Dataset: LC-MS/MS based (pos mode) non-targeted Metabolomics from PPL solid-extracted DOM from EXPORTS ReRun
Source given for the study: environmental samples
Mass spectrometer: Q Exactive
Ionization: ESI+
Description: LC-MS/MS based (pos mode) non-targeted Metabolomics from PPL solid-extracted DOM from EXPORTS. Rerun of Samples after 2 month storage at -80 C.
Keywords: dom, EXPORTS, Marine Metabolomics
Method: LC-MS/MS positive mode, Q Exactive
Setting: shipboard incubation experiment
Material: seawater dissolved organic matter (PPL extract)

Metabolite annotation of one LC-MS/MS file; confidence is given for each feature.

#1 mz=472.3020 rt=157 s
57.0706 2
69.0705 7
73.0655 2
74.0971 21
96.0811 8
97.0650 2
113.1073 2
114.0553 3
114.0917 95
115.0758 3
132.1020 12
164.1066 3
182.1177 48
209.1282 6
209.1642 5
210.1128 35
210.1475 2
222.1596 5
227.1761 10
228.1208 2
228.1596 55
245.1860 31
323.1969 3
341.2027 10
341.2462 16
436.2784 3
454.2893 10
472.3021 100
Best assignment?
C23H42N3O7+; most likely C23H41N3O7 as [M+H]+. No structure assigned.
Peaks:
69.0705 = C5H9+
74.0971 = C4H12N+
96.0811 = C6H10N+
114.0917 = C6H12NO+
132.1020 = C6H14NO2+
182.1177 = C10H16NO2+
209.1282 = C11H17N2O2+
210.1128 = C11H16NO3+
227.1761 = C12H23N2O2+
228.1596 = C12H22NO3+
245.1860 = C12H25N2O3+
472.3021 = precursor

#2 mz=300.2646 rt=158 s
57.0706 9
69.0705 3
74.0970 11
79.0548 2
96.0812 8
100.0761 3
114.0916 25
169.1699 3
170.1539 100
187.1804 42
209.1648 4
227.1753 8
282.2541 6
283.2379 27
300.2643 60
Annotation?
C16H34N3O2+; most likely C16H33N3O2 as [M+H]+. No structure assigned.
Peaks:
57.0706 = C4H9+
74.0970 = C4H12N+
96.0812 = C6H10N+
114.0916 = C6H12NO+
170.1539 = C10H20NO+
187.1804 = C10H23N2O+
227.1753 = C12H23N2O2+ (C4H11N lost)
282.2541 = C16H32N3O+ (H2O lost)
283.2379 = C16H31N2O2+ (NH3 lost)
300.2643 = precursor

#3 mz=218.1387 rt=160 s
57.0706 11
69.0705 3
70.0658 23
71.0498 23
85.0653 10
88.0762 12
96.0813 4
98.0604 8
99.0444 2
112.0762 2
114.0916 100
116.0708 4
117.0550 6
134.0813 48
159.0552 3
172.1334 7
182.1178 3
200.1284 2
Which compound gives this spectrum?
The ion is C10H20NO4+.
Peaks:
57.0706 = C4H9+
70.0658 = C4H8N+
71.0498 = C4H7O+
85.0653 = C5H9O+
88.0762 = C4H10NO+
96.0813 = C6H10N+
98.0604 = C5H8NO+
114.0916 = C6H12NO+
116.0708 = C5H10NO2+
117.0550 = C5H9O3+
134.0813 = C5H12NO3+ (C5H8O lost)
172.1334 = C9H18NO2+ (CH2O2 lost)

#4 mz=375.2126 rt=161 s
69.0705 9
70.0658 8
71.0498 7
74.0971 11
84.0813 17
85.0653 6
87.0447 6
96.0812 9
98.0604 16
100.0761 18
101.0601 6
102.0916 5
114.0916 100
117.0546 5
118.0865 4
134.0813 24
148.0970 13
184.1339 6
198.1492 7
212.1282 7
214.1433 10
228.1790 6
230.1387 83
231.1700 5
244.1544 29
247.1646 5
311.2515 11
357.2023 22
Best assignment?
C17H31N2O7+; most likely C17H30N2O7 as [M+H]+. No structure assigned. Class: Carboxylic acids and derivatives.
Peaks:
69.0705 = C5H9+
70.0658 = C4H8N+
71.0498 = C4H7O+
74.0971 = C4H12N+
84.0813 = C5H10N+
85.0653 = C5H9O+
87.0447 = C4H7O2+
96.0812 = C6H10N+
98.0604 = C5H8NO+
100.0761 = C5H10NO+
101.0601 = C5H9O2+
102.0916 = C5H12NO+
114.0916 = C6H12NO+
117.0546 = C5H9O3+
118.0865 = C5H12NO2+
134.0813 = C5H12NO3+
148.0970 = C6H14NO3+
184.1339 = C10H18NO2+
198.1492 = C11H20NO2+
212.1282 = C11H18NO3+
230.1387 = C11H20NO4+
244.1544 = C12H22NO4+
357.2023 = C17H29N2O6+ (H2O lost)

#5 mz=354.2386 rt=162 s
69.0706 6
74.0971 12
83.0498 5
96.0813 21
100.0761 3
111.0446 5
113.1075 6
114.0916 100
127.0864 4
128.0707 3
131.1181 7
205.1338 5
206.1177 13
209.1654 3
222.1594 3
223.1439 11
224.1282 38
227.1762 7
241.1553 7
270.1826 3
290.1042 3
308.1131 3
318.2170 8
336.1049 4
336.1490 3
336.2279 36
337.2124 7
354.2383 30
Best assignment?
The ion is C18H32N3O4+.
Peaks:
69.0706 = C5H9+
74.0971 = C4H12N+
83.0498 = C5H7O+
96.0813 = C6H10N+
111.0446 = C6H7O2+
113.1075 = C6H13N2+
114.0916 = C6H12NO+
131.1181 = C6H15N2O+
205.1338 = C12H17N2O+
206.1177 = C12H16NO2+
223.1439 = C12H19N2O2+
224.1282 = C12H18NO3+
227.1762 = C12H23N2O2+
241.1553 = C12H21N2O3+
337.2124 = C18H29N2O4+ (NH3 lost)
354.2383 = precursor

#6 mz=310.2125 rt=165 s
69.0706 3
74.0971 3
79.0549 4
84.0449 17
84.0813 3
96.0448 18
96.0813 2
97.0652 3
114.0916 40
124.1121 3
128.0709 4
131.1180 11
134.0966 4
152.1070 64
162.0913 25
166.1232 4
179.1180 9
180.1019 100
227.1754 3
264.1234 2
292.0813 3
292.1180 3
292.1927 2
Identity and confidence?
The ion is C16H28N3O3+.
Peaks:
79.0549 = C6H7+
84.0449 = C4H6NO+
96.0448 = C5H6NO+
114.0916 = C6H12NO+
128.0709 = C6H10NO2+
131.1180 = C6H15N2O+
152.1070 = C9H14NO+
162.0913 = C10H12NO+
179.1180 = C10H15N2O+
180.1019 = C10H14NO2+

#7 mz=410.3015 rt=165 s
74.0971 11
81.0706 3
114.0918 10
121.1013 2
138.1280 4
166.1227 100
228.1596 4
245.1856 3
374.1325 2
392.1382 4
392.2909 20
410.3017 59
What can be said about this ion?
The ion is C22H40N3O4+.
Peaks:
74.0971 = C4H12N+
114.0918 = C6H12NO+
166.1227 = C10H16NO+
392.2909 = C22H38N3O3+ (H2O lost)
410.3017 = precursor

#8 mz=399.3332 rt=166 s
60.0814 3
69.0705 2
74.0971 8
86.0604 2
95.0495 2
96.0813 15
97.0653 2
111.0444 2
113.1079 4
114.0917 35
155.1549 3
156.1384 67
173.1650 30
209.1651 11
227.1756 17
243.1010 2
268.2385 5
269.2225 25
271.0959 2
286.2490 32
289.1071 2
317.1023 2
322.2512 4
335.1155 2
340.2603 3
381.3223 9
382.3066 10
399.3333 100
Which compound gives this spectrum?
C21H43N4O3+; most likely C21H42N4O3 as [M+H]+. No structure assigned.
Peaks:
60.0814 = C3H10N+
74.0971 = C4H12N+
96.0813 = C6H10N+
113.1079 = C6H13N2+
114.0917 = C6H12NO+
155.1549 = C9H19N2+
156.1384 = C9H18NO+
173.1650 = C9H21N2O+
209.1651 = C12H21N2O+
227.1756 = C12H23N2O2+
268.2385 = C15H30N3O+
269.2225 = C15H29N2O2+
286.2490 = C15H32N3O2+
340.2603 = C18H34N3O3+ (C3H9N lost)
382.3066 = C21H40N3O3+ (NH3 lost)
399.3333 = precursor

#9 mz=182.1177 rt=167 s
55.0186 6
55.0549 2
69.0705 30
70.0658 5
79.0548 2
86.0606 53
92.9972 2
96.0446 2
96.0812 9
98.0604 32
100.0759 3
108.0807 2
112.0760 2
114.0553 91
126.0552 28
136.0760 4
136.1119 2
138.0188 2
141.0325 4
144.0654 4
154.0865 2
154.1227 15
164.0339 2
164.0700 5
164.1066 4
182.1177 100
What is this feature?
The ion is C10H16NO2+.
Peaks:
55.0186 = C3H3O+
69.0705 = C5H9+
70.0658 = C4H8N+
86.0606 = C4H8NO+ (C6H8O lost)
96.0812 = C6H10N+ (C4H6O2 lost)
98.0604 = C5H8NO+ (C5H8O lost)
114.0553 = C5H8NO2+ (C5H8 lost)
126.0552 = C6H8NO2+ (C4H8 lost)
136.0760 = C8H10NO+ (C2H6O lost)
154.1227 = C9H16NO+ (CO lost)
164.1066 = C10H14NO+ (H2O lost)
182.1177 = precursor

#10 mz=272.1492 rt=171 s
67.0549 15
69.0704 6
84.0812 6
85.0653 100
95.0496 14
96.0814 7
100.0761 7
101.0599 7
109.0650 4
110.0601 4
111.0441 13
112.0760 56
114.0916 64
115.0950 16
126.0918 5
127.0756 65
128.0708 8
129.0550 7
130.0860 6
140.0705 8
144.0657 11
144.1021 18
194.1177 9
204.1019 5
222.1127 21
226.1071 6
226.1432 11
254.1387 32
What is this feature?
The ion is C13H22NO5+.
Peaks:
67.0549 = C5H7+
69.0704 = C5H9+
84.0812 = C5H10N+
85.0653 = C5H9O+
95.0496 = C6H7O+
96.0814 = C6H10N+
100.0761 = C5H10NO+
101.0599 = C5H9O2+
109.0650 = C7H9O+
110.0601 = C6H8NO+
111.0441 = C6H7O2+
112.0760 = C6H10NO+
114.0916 = C6H12NO+
126.0918 = C7H12NO+
127.0756 = C7H11O2+
128.0708 = C6H10NO2+
129.0550 = C6H9O3+
130.0860 = C6H12NO2+
140.0705 = C7H10NO2+
144.0657 = C6H10NO3+
144.1021 = C7H14NO2+
194.1177 = C11H16NO2+ (C2H6O3 lost)
204.1019 = C12H14NO2+ (CH8O3 lost)
222.1127 = C12H16NO3+ (CH6O2 lost)
226.1071 = C11H16NO4+ (C2H6O lost)
254.1387 = C13H20NO4+ (H2O lost)

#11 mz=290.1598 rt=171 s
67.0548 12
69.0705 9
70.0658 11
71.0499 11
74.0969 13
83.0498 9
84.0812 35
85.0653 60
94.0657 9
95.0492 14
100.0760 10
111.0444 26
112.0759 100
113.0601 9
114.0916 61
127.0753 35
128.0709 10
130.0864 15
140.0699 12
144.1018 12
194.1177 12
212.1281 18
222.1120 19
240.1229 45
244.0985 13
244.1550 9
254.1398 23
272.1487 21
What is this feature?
C13H24NO6+; most likely C13H23NO6 as [M+H]+. No structure assigned.
Peaks:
67.0548 = C5H7+
69.0705 = C5H9+
70.0658 = C4H8N+
71.0499 = C4H7O+
74.0969 = C4H12N+
83.0498 = C5H7O+
84.0812 = C5H10N+
85.0653 = C5H9O+
94.0657 = C6H8N+
95.0492 = C6H7O+
100.0760 = C5H10NO+
111.0444 = C6H7O2+
112.0759 = C6H10NO+
113.0601 = C6H9O2+
114.0916 = C6H12NO+
127.0753 = C7H11O2+
128.0709 = C6H10NO2+
130.0864 = C6H12NO2+
144.1018 = C7H14NO2+
194.1177 = C11H16NO2+ (C2H8O4 lost)
212.1281 = C11H18NO3+ (C2H6O3 lost)
240.1229 = C12H18NO4+ (CH6O2 lost)
244.1550 = C12H22NO4+ (CH2O2 lost)
254.1398 = C13H20NO4+ (2 H2O lost)

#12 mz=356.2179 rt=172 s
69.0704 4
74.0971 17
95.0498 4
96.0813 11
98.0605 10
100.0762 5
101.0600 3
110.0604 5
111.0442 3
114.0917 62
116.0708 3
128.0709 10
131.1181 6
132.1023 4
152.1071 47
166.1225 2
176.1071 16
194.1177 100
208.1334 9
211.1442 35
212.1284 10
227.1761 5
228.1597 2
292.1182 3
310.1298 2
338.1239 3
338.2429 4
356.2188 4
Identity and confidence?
The ion is C17H30N3O5+. Another ion of the same compound would help confirm this.
Peaks:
74.0971 = C4H12N+
95.0498 = C6H7O+
96.0813 = C6H10N+
98.0605 = C5H8NO+
100.0762 = C5H10NO+
110.0604 = C6H8NO+
114.0917 = C6H12NO+
128.0709 = C6H10NO2+
131.1181 = C6H15N2O+
132.1023 = C6H14NO2+
152.1071 = C9H14NO+
176.1071 = C11H14NO+
194.1177 = C11H16NO2+
208.1334 = C12H18NO2+
211.1442 = C11H19N2O2+
212.1284 = C11H18NO3+
227.1761 = C12H23N2O2+
356.2188 = precursor

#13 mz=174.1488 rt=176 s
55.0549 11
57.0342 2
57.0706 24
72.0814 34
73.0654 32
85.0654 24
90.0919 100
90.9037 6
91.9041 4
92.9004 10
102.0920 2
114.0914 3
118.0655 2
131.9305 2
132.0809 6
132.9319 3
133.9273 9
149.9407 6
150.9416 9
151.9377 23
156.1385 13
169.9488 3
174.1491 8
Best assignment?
C9H20NO2+; most likely C9H19NO2 as [M+H]+. No structure assigned.
Candidates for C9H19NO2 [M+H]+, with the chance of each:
N-(4-hydroxybutyl)pentanamide, CCCCC(=O)NCCCCO: 37%
not listed: 63%
Peaks:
55.0549 = C4H7+
57.0706 = C4H9+
72.0814 = C4H10N+
73.0654 = C4H9O+
85.0654 = C5H9O+ (C4H11NO lost)
90.0919 = C4H12NO+ (C5H8O lost)
156.1385 = C9H18NO+ (H2O lost)
174.1491 = precursor

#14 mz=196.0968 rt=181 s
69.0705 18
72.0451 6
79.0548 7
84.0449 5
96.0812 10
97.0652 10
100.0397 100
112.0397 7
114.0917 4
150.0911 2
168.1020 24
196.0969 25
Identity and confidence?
The ion is C10H14NO3+.
Peaks:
69.0705 = C5H9+
72.0451 = C3H6NO+
79.0548 = C6H7+
84.0449 = C4H6NO+
96.0812 = C6H10N+
97.0652 = C6H9O+ (C4H5NO2 lost)
100.0397 = C4H6NO2+ (C6H8O lost)
112.0397 = C5H6NO2+ (C5H8O lost)
114.0917 = C6H12NO+ (C4H2O2 lost)
168.1020 = C9H14NO2+ (CO lost)
196.0969 = precursor

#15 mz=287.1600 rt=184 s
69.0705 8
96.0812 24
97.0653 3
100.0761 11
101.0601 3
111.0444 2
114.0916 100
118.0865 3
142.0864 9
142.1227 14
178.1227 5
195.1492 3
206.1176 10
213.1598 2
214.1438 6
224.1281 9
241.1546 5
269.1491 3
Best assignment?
The ion is C13H23N2O5+.
Peaks:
69.0705 = C5H9+
96.0812 = C6H10N+
100.0761 = C5H10NO+
114.0916 = C6H12NO+
142.0864 = C7H12NO2+
142.1227 = C8H16NO+
178.1227 = C11H16NO+
206.1176 = C12H16NO2+ (CH7NO3 lost)
214.1438 = C11H20NO3+ (C2H3NO2 lost)
224.1281 = C12H18NO3+ (CH5NO2 lost)
241.1546 = C12H21N2O3+ (CH2O2 lost)

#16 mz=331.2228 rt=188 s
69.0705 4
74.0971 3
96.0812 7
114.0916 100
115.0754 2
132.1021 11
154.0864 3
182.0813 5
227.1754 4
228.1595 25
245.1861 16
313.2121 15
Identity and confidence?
C16H31N2O5+; most likely C16H30N2O5 as [M+H]+. No structure assigned.
Peaks:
96.0812 = C6H10N+
114.0916 = C6H12NO+
132.1021 = C6H14NO2+
182.0813 = C9H12NO3+
227.1754 = C12H23N2O2+
228.1595 = C12H22NO3+
245.1861 = C12H25N2O3+ (C4H6O2 lost)

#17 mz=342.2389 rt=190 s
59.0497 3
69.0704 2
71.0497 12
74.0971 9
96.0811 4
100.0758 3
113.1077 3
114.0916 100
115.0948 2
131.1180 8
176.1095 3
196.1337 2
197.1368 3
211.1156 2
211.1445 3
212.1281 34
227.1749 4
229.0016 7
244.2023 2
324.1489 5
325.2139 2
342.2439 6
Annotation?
C17H32N3O4+; most likely C17H31N3O4 as [M+H]+. No structure assigned.
Peaks:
71.0497 = C4H7O+
74.0971 = C4H12N+
96.0811 = C6H10N+
114.0916 = C6H12NO+
131.1180 = C6H15N2O+
212.1281 = C11H18NO3+
342.2439 = precursor

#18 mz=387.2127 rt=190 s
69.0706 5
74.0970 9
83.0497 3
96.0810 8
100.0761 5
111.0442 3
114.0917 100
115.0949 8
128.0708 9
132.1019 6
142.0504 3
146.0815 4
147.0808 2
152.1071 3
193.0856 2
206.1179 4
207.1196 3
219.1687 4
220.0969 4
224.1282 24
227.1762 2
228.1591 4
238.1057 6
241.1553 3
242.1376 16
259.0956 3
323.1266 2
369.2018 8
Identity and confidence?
Tentative composition C18H31N2O7+.
Peaks:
69.0706 = C5H9+
74.0970 = C4H12N+
96.0810 = C6H10N+
100.0761 = C5H10NO+
114.0917 = C6H12NO+
128.0708 = C6H10NO2+
132.1019 = C6H14NO2+
206.1179 = C12H16NO2+
224.1282 = C12H18NO3+

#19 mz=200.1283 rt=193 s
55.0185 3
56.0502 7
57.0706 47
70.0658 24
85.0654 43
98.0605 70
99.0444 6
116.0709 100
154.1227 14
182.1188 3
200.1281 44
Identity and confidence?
C10H18NO3+; most likely C10H17NO3 as [M+H]+. No structure assigned. Class: Carboxylic acids and derivatives.
Candidates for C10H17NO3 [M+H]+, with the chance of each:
1-(3-methylbutanoyl)pyrrolidine-2-carboxylic acid, CC(C)CC(=O)N1CCCC1C(=O)O: 7%
1-pentanoylpyrrolidine-2-carboxylic acid, CCCCC(=O)N1CCCC1C(=O)O (in silico): 4%
not listed: 89%
Peaks:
56.0502 = C3H6N+
57.0706 = C4H9+
70.0658 = C4H8N+
85.0654 = C5H9O+
98.0605 = C5H8NO+
99.0444 = C5H7O2+
116.0709 = C5H10NO2+ (C5H8O lost)
154.1227 = C9H16NO+ (CH2O2 lost)
200.1281 = precursor

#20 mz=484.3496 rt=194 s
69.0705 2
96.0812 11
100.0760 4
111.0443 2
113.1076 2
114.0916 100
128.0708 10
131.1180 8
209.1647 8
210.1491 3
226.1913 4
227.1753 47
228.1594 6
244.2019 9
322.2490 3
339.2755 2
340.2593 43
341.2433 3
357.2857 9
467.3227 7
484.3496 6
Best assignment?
C24H46N5O5+; most likely C24H45N5O5 as [M+H]+. No structure assigned.
Candidates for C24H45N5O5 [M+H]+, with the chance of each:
NC(=O)CCCCCNC(=O)CCCCCNC(=O)CCCCCNC(=O)CCCCC(N)=O (in silico): 19%
not listed: 81%
Peaks:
96.0812 = C6H10N+
114.0916 = C6H12NO+
128.0708 = C6H10NO2+
131.1180 = C6H15N2O+
209.1647 = C12H21N2O+
226.1913 = C12H24N3O+
227.1753 = C12H23N2O2+
228.1594 = C12H22NO3+
244.2019 = C12H26N3O2+
484.3496 = precursor
